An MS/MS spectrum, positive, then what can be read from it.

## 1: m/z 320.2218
320.2220|999 = C19H30NO3+ precursor
72.0810|417 = C4H10N+
93.0699|68 = C7H9+
109.1013|55 = C8H13+
81.0699|51 = C6H9+
151.0751|49 = C9H11O2+
62.0604|47 = C2H8NO+
313.3399|46
294.8516|45
301.6767|40
121.1012|40 = C9H13+
165.0905|39 = C10H13O2+
260.1830|39
188.0925|38
212.9056|37
92.0509|36
268.1011|35
91.8923|35
268.1676|35
101.0738|35
55.0547|35 = C4H7+
202.8369|33
119.0854|33 = C9H11+
51.9149|27
Result: Ion formula C19H30NO3+; adduct and structure open. Observed at 266 s.

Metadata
Sample origin: Homo sapiens
Instrument: Q Exactive
Preparation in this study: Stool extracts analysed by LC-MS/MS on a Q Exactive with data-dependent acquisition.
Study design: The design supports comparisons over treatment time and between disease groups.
Time: week 14
Clinical group: ulcerative colitis
Material: feces
Study: Untargeted Metabolomics Samples UCSD
Keywords: untargeted metabolomics, LCMS
